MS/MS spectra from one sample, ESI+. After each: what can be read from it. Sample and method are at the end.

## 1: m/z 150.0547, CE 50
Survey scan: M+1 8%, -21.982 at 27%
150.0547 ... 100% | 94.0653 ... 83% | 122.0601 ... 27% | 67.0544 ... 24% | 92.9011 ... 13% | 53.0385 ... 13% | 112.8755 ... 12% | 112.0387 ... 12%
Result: Composition C8H8NO2+; not identified further. Retention 3.2 min.
Assigned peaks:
  150.0547 = C8H8NO2+ precursor
  122.0601 = C7H8NO+ (CO lost)
  112.0387 = C5H6NO2+ (C3H2 lost)
  94.0653 = C6H8N+ (C2O2 lost)
  67.0544 = C5H7+ (C3HNO2 lost)
  53.0385 = C4H5+ (C4H3NO2 lost)

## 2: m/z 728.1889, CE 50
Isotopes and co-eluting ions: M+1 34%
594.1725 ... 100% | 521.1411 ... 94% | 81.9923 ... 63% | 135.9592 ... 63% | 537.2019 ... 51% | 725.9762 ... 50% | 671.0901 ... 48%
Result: Level 4: C33H37ClF2NO13+. Retention 3.3 min.
Assigned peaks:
  537.2019 = C31H34ClO6+
  521.1411 = C22H30ClO12+
  135.9592 = C3ClFNO2+
  81.9923 = C3NO2+

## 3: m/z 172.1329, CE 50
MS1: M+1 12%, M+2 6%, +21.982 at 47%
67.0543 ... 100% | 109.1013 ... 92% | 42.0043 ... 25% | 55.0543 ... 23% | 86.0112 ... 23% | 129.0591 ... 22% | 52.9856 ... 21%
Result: Composition C9H18NO2+; not identified further. Retention 3.1 min.
Assigned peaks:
  109.1013 = C8H13+ (CH5NO2 lost)
  67.0543 = C5H7+
  55.0543 = C4H7+

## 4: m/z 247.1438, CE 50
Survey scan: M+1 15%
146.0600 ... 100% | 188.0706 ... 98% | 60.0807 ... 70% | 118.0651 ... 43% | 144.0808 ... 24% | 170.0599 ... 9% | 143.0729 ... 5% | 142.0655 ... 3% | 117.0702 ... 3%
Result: Level 2: Hypaphorine | C14H18N2O2 | [M+H]+ | C[N+](C)(C)C(Cc1c[nH]c2ccccc12)C(=O)[O-]. Belongs to Organic acids and derivatives / Carboxylic acids and derivatives. Retention 3.2 min.
Assigned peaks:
  188.0706 = C11H10NO2+ (C3H9N lost)
  170.0599 = C11H8NO+ (C3H11NO lost)
  146.0600 = C9H8NO+
  144.0808 = C10H10N+
  142.0655 = C10H8N+
  118.0651 = C8H8N+ from *c1c[nH]c2ccccc12
  117.0702 = C9H9+
  60.0807 = C3H10N+ protonated trimethylamine

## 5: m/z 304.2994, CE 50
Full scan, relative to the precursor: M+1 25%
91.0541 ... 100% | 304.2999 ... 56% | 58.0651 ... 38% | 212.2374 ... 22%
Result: [M]+ of C21H38N: Benzododecinium, CCCCCCCCCCCC[N+](C)(C)Cc1ccccc1, or an isomer much like it. Class: Benzene and substituted derivatives. Retention 3.3 min.
Assigned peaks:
  304.2999 = C21H38N+ precursor
  212.2374 = C14H30N+ (C7H8 lost)
  91.0541 = C7H7+
  58.0651 = C3H8N+
Structure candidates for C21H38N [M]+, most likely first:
  Benzododecinium, CCCCCCCCCCCC[N+](C)(C)Cc1ccccc1: 97%
  none of these: 3%

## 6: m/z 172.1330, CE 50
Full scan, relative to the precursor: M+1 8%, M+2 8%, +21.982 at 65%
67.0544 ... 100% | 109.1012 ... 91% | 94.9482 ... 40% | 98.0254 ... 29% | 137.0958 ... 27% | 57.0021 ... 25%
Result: Composition C9H18NO2+; not identified further. Retention 3.3 min.
Assigned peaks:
  137.0958 = C9H13O+ (H2O + NH3 lost)
  109.1012 = C8H13+ (CH5NO2 lost)
  67.0544 = C5H7+

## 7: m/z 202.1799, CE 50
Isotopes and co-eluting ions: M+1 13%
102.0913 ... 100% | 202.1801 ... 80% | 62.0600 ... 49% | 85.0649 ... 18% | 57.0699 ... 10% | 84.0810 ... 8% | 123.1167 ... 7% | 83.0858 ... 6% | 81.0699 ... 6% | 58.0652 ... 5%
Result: Level 2: 4-Hydroxy-1-(2-hydroxyethyl)-2,2,6,6-tetramethylpiperidine | C11H23NO2 | [M+H]+ | CC1(C)CC(O)CC(C)(C)N1CCO. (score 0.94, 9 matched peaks). Retention 3.1 min.
Assigned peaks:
  202.1801 = C11H24NO2+ precursor
  123.1167 = C9H15+ (C2H9NO2 lost)
  102.0913 = C5H12NO+
  85.0649 = C5H9O+
  84.0810 = C5H10N+ tetrahydropyridinium (piperidine type)
  83.0858 = C6H11+
  81.0699 = C6H9+
  62.0600 = C2H8NO+
  58.0652 = C3H8N+
  57.0699 = C4H9+

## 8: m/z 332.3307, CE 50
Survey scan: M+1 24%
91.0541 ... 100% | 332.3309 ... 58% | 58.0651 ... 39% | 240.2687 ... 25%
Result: [M]+ of C23H42N: Benzyl-dimethyl-tetradecylammonium, CCCCCCCCCCCCCC[N+](C)(C)Cc1ccccc1, or an isomer much like it. Class: Benzene and substituted derivatives. Retention 3.2 min.
Assigned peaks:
  332.3309 = C23H42N+ precursor
  240.2687 = C16H34N+ (C7H8 lost)
  91.0541 = C7H7+
  58.0651 = C3H8N+
Structure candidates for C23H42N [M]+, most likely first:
  Benzyl-dimethyl-tetradecylammonium, CCCCCCCCCCCCCC[N+](C)(C)Cc1ccccc1: 97%
  none of these: 3%

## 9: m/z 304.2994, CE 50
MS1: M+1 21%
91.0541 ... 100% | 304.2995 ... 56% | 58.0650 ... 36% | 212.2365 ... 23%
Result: [M]+ of C21H38N: Benzododecinium, CCCCCCCCCCCC[N+](C)(C)Cc1ccccc1, or an isomer much like it. Class: Benzene and substituted derivatives. Retention 3.1 min.
Assigned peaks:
  304.2995 = C21H38N+ precursor
  212.2365 = C14H30N+ (C7H8 lost)
  91.0541 = C7H7+
  58.0650 = C3H8N+
Structure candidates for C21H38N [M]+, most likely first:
  Benzododecinium, CCCCCCCCCCCC[N+](C)(C)Cc1ccccc1: 97%
  none of these: 3%

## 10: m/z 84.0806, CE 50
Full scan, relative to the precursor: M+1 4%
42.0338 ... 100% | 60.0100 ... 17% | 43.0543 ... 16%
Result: Composition C5H10N+; not identified further. May be an in-source fragment. Retention 3.1 min.
Assigned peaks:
  43.0543 = C3H7+ (C2H3N lost)
  42.0338 = C2H4N+ (C3H6 lost)

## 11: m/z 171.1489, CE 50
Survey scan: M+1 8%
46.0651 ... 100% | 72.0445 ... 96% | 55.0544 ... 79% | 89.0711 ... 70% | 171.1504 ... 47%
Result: Likely formula C9H18N2O ([M+H]+, ion C9H19N2O+). Class: Organic carbonic acids and derivatives. Retention 3.3 min.
Assigned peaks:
  171.1504 = C9H19N2O+ precursor
  89.0711 = C3H9N2O+ (C6H10 lost)
  72.0445 = C3H6NO+ (C6H13N lost)
  55.0544 = C4H7+
  46.0651 = C2H8N+
Structure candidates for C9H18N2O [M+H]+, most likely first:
  3-Cyclohexyl-1,1-dimethylurea, CN(C)C(=O)NC1CCCCC1: 19%
  none of these: 81%

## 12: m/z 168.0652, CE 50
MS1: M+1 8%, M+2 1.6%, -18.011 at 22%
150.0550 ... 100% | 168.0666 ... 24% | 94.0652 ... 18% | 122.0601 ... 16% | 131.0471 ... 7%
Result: Likely formula C8H9NO3 ([M+H]+, ion C8H10NO3+). Retention 3.2 min.
Assigned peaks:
  168.0666 = C8H10NO3+ precursor
  150.0550 = C8H8NO2+ (H2O lost)
  122.0601 = C7H8NO+ (CH2O2 lost)
  94.0652 = C6H8N+ (C2H2O3 lost)
Structure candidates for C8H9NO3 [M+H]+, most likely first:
  Pyridoxal, Cc1ncc(CO)c(C=O)c1O: 15%
  none of these: 85%

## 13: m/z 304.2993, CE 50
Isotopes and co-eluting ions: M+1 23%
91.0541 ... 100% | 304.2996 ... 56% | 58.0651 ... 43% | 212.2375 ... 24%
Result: [M]+ of C21H38N: Benzododecinium, CCCCCCCCCCCC[N+](C)(C)Cc1ccccc1, or an isomer much like it. Class: Benzene and substituted derivatives. Retention 3.2 min.
Assigned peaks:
  304.2996 = C21H38N+ precursor
  212.2375 = C14H30N+ (C7H8 lost)
  91.0541 = C7H7+
  58.0651 = C3H8N+
Structure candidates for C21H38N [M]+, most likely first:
  Benzododecinium, CCCCCCCCCCCC[N+](C)(C)Cc1ccccc1: 97%
  none of these: 3%

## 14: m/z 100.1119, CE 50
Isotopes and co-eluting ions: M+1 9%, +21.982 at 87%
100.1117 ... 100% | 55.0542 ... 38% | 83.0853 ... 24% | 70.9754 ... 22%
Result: Composition C6H14N+; not identified further. Retention 3.2 min.
Assigned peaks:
  100.1117 = C6H14N+ precursor
  83.0853 = C6H11+ (NH3 lost)
  55.0542 = C4H7+ (C2H7N lost)

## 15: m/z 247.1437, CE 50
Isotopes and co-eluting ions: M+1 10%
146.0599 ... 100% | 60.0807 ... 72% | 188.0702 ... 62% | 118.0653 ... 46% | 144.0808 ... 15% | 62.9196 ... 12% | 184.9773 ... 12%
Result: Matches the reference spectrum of Hypaphorine. Formula C14H18N2O2, ion [M+H]+, structure C[N+](C)(C)C(Cc1c[nH]c2ccccc12)C(=O)[O-]. A positional isomer or stereoisomer could give the same spectrum. Class: Organic acids and derivatives > Carboxylic acids and derivatives. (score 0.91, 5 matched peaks). Retention 3.3 min.
Assigned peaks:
  188.0702 = C11H10NO2+ (C3H9N lost)
  146.0599 = C9H8NO+
  144.0808 = C10H10N+
  118.0653 = C8H8N+ from *c1c[nH]c2ccccc12
  60.0807 = C3H10N+ protonated trimethylamine

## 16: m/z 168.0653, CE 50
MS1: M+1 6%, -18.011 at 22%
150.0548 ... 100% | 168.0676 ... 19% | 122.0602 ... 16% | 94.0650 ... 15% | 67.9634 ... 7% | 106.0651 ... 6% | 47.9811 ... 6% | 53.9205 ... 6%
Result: Likely formula C8H9NO3 ([M+H]+, ion C8H10NO3+). Class: Pyridines and derivatives. Retention 3.3 min.
Assigned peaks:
  150.0548 = C8H8NO2+ (H2O lost)
  122.0602 = C7H8NO+ (CH2O2 lost)
  106.0651 = C7H8N+ (CH2O3 lost)
  94.0650 = C6H8N+ (C2H2O3 lost)
Structure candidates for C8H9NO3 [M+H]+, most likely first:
  Pyridoxal, Cc1ncc(CO)c(C=O)c1O: 15%
  none of these: 85%

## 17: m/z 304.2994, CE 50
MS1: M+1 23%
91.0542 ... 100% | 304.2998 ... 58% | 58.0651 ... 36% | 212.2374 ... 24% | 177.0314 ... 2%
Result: Composition C21H38N+; not identified further. Class: Benzene and substituted derivatives. Retention 3.1 min.
Assigned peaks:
  304.2998 = C21H38N+ precursor
  212.2374 = C14H30N+ (C7H8 lost)
  91.0542 = C7H7+
  58.0651 = C3H8N+

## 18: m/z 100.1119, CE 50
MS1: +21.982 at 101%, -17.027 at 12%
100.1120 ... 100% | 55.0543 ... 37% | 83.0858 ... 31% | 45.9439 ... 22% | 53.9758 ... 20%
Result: Composition C6H14N+; not identified further. Class: Organonitrogen compounds. Retention 3.1 min.
Assigned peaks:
  100.1120 = C6H14N+ precursor
  83.0858 = C6H11+ (NH3 lost)
  55.0543 = C4H7+ (C2H7N lost)

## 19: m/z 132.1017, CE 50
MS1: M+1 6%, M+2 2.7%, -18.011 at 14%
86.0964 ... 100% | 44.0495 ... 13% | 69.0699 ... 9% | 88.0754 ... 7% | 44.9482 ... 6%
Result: Likely formula C6H13NO2 ([M+H]+, ion C6H14NO2+). Class: Carboxylic acids and derivatives. Retention 3.1 min.
Assigned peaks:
  88.0754 = C4H10NO+ (C2H4O lost)
  86.0964 = C5H12N+ (CH2O2 lost)
  69.0699 = C5H9+ (CH5NO2 lost)
  44.0495 = C2H6N+ (C4H8O2 lost)
Structure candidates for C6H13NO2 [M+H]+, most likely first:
  Leucine, CC(C)CC(N)C(=O)O: 34%
  none of these: 66%

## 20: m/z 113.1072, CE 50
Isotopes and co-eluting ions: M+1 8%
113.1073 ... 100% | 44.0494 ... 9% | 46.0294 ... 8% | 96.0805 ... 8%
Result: Composition C6H13N2+; not identified further. Retention 3.2 min.
Assigned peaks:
  113.1073 = C6H13N2+ precursor
  96.0805 = C6H10N+ (NH3 lost)
  44.0494 = C2H6N+ (C4H7N lost)

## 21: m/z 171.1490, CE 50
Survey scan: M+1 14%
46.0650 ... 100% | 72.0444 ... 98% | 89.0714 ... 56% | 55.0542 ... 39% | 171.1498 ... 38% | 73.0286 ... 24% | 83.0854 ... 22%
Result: 3-Cyclohexyl-1,1-dimethylurea, CN(C)C(=O)NC1CCCCC1; C9H18N2O, [M+H]+. No standard was run. Retention 3.2 min.
Assigned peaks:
  171.1498 = C9H19N2O+ precursor
  89.0714 = C3H9N2O+ (C6H10 lost)
  83.0854 = C6H11+ from *C1CCCCC1
  72.0444 = C3H6NO+ (C6H13N lost)
  55.0542 = C4H7+
  46.0650 = C2H8N+
Structure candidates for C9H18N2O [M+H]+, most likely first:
  3-Cyclohexyl-1,1-dimethylurea, CN(C)C(=O)NC1CCCCC1: 92%
  none of these: 8%

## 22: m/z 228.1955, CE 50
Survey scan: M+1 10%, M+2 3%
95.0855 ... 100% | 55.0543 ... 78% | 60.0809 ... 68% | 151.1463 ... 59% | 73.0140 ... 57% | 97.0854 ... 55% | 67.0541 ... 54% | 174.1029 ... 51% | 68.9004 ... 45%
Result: Composition C13H26NO2+; not identified further. Retention 3.1 min.
Assigned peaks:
  95.0855 = C7H11+
  67.0541 = C5H7+
  60.0809 = C3H10N+
  55.0543 = C4H7+

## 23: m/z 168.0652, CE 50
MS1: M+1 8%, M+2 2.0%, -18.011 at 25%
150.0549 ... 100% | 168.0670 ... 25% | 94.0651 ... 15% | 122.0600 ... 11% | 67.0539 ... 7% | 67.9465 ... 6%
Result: Likely formula C8H9NO3 ([M+H]+, ion C8H10NO3+). Class: Pyridines and derivatives. Retention 3.1 min.
Assigned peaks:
  168.0670 = C8H10NO3+ precursor
  150.0549 = C8H8NO2+ (H2O lost)
  122.0600 = C7H8NO+ (CH2O2 lost)
  94.0651 = C6H8N+ (C2H2O3 lost)
  67.0539 = C5H7+
Structure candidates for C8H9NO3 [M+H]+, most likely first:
  Pyridoxal, Cc1ncc(CO)c(C=O)c1O: 15%
  none of these: 85%

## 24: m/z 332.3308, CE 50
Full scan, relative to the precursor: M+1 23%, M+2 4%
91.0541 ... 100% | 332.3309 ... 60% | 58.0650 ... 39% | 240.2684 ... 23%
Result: [M]+ of C23H42N: Benzyl-dimethyl-tetradecylammonium, CCCCCCCCCCCCCC[N+](C)(C)Cc1ccccc1, or an isomer much like it. Class: Benzene and substituted derivatives. Retention 3.3 min.
Assigned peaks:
  332.3309 = C23H42N+ precursor
  240.2684 = C16H34N+ (C7H8 lost)
  91.0541 = C7H7+
  58.0650 = C3H8N+
Structure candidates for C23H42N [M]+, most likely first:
  Benzyl-dimethyl-tetradecylammonium, CCCCCCCCCCCCCC[N+](C)(C)Cc1ccccc1: 97%
  none of these: 3%

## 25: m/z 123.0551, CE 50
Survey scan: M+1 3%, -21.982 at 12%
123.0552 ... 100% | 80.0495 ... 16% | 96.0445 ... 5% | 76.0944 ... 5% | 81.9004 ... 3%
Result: Likely formula C6H6N2O ([M+H]+, ion C6H7N2O+). Retention 3.2 min.
Assigned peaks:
  123.0552 = C6H7N2O+ precursor
  96.0445 = C5H6NO+ (HCN lost)
  80.0495 = C5H6N+ (HNCO lost)
Structure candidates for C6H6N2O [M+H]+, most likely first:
  Nicotinamide, NC(=O)c1cccnc1: 30%
  Isonicotinamide, NC(=O)c1ccncc1: 30%
  none of these: 40%

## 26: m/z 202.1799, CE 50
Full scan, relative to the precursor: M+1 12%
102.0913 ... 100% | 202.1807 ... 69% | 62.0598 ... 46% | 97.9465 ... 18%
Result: Composition C11H24NO2+; not identified further. Retention 3.2 min.
Assigned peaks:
  202.1807 = C11H24NO2+ precursor
  102.0913 = C5H12NO+
  62.0598 = C2H8NO+
Structure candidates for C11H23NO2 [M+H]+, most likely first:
  4-Hydroxy-1-(2-hydroxyethyl)-2,2,6,6-tetramethylpiperidine, CC1(C)CC(O)CC(C)(C)N1CCO: 46%
  none of these: 54%

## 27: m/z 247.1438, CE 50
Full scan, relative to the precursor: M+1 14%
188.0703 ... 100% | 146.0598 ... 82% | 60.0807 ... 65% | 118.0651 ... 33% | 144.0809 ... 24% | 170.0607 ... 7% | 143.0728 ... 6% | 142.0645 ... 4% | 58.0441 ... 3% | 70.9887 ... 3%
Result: Neutral formula C14H18N2O2 ([M+H]+); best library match Hypaphorine, SMILES C[N+](C)(C)C(Cc1c[nH]c2ccccc12)C(=O)[O-]. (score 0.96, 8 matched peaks). Retention 3.3 min.
Assigned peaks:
  188.0703 = C11H10NO2+ (C3H9N lost)
  170.0607 = C11H8NO+ (C3H11NO lost)
  146.0598 = C9H8NO+
  144.0809 = C10H10N+
  142.0645 = C10H8N+
  118.0651 = C8H8N+ from *c1c[nH]c2ccccc12
  60.0807 = C3H10N+ protonated trimethylamine

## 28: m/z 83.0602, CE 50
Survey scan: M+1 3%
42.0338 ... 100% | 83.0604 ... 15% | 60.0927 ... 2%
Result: Composition C4H7N2+; not identified further. Retention 3.3 min.
Assigned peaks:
  83.0604 = C4H7N2+ precursor
  42.0338 = C2H4N+ (C2H3N lost)

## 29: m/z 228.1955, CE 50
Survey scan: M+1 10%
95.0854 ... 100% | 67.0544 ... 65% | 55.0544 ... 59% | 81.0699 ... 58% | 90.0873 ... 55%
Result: Composition C13H26NO2+; not identified further. Retention 3.3 min.
Assigned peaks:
  95.0854 = C7H11+
  81.0699 = C6H9+
  67.0544 = C5H7+
  55.0544 = C4H7+

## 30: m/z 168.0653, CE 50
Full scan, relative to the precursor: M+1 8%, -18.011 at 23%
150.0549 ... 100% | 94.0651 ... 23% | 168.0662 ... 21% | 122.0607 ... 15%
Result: Likely formula C8H9NO3 ([M+H]+, ion C8H10NO3+). Class: Pyridines and derivatives. Retention 3.1 min.
Assigned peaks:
  168.0662 = C8H10NO3+ precursor
  150.0549 = C8H8NO2+ (H2O lost)
  122.0607 = C7H8NO+ (CH2O2 lost)
  94.0651 = C6H8N+ (C2H2O3 lost)
Structure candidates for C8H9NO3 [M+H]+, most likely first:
  Pyridoxal, Cc1ncc(CO)c(C=O)c1O: 15%
  none of these: 85%

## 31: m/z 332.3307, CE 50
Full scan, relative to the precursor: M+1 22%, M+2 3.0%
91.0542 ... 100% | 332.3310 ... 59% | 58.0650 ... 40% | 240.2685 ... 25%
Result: [M]+ of C23H42N: Benzyl-dimethyl-tetradecylammonium, CCCCCCCCCCCCCC[N+](C)(C)Cc1ccccc1, or an isomer much like it. Class: Benzene and substituted derivatives. Retention 3.1 min.
Assigned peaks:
  332.3310 = C23H42N+ precursor
  240.2685 = C16H34N+ (C7H8 lost)
  91.0542 = C7H7+
  58.0650 = C3H8N+
Structure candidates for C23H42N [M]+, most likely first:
  Benzyl-dimethyl-tetradecylammonium, CCCCCCCCCCCCCC[N+](C)(C)Cc1ccccc1: 97%
  none of these: 3%

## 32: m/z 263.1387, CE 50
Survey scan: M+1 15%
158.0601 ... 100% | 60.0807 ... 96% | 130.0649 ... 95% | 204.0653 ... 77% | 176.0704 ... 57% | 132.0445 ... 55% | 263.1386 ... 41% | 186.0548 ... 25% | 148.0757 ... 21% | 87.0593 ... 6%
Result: Composition C14H19N2O3+; not identified further. Retention 3.3 min.
Assigned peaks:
  263.1386 = C14H19N2O3+ precursor
  204.0653 = C11H10NO3+ (C3H9N lost)
  186.0548 = C11H8NO2+ (C3H11NO lost)
  176.0704 = C10H10NO2+ (C4H9NO lost)
  158.0601 = C10H8NO+
  148.0757 = C9H10NO+
  132.0445 = C8H6NO+
  130.0649 = C9H8N+
  60.0807 = C3H10N+
Structure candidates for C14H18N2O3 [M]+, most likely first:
  C[N+](C)(C)C(Cc1c[nH]c2ccc(O)cc12)C(=O)[O-]: 30%
  none of these: 70%

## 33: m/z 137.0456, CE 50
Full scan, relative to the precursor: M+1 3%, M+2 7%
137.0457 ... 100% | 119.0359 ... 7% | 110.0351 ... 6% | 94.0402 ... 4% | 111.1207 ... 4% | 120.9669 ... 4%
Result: Likely formula C5H4N4O ([M+H]+, ion C5H5N4O+). Retention 3.3 min.
Assigned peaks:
  137.0457 = C5H5N4O+ precursor
  119.0359 = C5H3N4+ (H2O lost)
  110.0351 = C4H4N3O+ (HCN lost)
  94.0402 = C4H4N3+ (HNCO lost)
Structure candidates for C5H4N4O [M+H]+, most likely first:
  Hypoxanthine, Oc1ncnc2nc[nH]c12: 37%
  Allopurinol, Oc1ncnc2n[nH]cc12: 5%
  4-hydroxyimidazo[4,5-b]pyrazine, On1ccnc2ncnc1-2: 3%
  none of these: 55%

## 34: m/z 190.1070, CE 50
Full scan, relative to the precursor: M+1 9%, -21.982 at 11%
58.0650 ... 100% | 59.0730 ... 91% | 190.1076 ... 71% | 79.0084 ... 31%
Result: Composition C8H16NO4+; not identified further. Retention 3.2 min.
Assigned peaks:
  190.1076 = C8H16NO4+ precursor
  58.0650 = C3H8N+

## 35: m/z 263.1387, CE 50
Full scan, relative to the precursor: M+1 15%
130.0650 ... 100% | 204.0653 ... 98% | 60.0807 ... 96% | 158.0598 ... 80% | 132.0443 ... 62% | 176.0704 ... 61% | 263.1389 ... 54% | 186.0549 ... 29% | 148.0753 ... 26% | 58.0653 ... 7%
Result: Composition C14H19N2O3+; not identified further. Retention 3.2 min.
Assigned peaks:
  263.1389 = C14H19N2O3+ precursor
  204.0653 = C11H10NO3+ (C3H9N lost)
  186.0549 = C11H8NO2+ (C3H11NO lost)
  176.0704 = C10H10NO2+ (C4H9NO lost)
  158.0598 = C10H8NO+
  148.0753 = C9H10NO+
  132.0443 = C8H6NO+
  130.0650 = C9H8N+
  60.0807 = C3H10N+
  58.0653 = C3H8N+

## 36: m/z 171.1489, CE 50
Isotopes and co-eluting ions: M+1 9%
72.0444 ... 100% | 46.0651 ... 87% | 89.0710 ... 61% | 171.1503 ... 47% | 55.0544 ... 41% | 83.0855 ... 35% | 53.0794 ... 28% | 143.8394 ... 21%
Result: 3-Cyclohexyl-1,1-dimethylurea, CN(C)C(=O)NC1CCCCC1; C9H18N2O, [M+H]+. No standard was run. Class: Organic carbonic acids and derivatives. Retention 3.3 min.
Assigned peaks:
  171.1503 = C9H19N2O+ precursor
  89.0710 = C3H9N2O+ (C6H10 lost)
  83.0855 = C6H11+ from *C1CCCCC1
  72.0444 = C3H6NO+ (C6H13N lost)
  55.0544 = C4H7+
  46.0651 = C2H8N+
Structure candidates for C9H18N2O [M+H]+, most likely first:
  3-Cyclohexyl-1,1-dimethylurea, CN(C)C(=O)NC1CCCCC1: 92%
  none of these: 8%

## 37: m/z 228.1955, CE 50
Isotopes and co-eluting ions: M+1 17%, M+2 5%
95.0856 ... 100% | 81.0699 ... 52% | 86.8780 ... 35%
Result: Composition C13H26NO2+; not identified further. Retention 3.2 min.
Assigned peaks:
  95.0856 = C7H11+
  81.0699 = C6H9+

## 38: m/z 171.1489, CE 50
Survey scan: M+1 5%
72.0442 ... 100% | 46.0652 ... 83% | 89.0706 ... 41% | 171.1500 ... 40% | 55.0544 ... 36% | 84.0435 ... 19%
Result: Likely formula C9H18N2O ([M+H]+, ion C9H19N2O+). Class: Organic carbonic acids and derivatives. Retention 3.1 min.
Assigned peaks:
  171.1500 = C9H19N2O+ precursor
  89.0706 = C3H9N2O+ (C6H10 lost)
  84.0435 = C4H6NO+ (C5H13N lost)
  72.0442 = C3H6NO+ (C6H13N lost)
  55.0544 = C4H7+
  46.0652 = C2H8N+
Structure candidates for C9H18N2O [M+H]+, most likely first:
  3-Cyclohexyl-1,1-dimethylurea, CN(C)C(=O)NC1CCCCC1: 19%
  none of these: 81%

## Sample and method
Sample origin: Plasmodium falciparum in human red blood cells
Instrument: Thermo Orbitrap Exploris 240
Strain: PfD7-GFP
Treatment: vehicle (DMSO)
Time: 12 h
Health: infected
Material: red blood cells
Run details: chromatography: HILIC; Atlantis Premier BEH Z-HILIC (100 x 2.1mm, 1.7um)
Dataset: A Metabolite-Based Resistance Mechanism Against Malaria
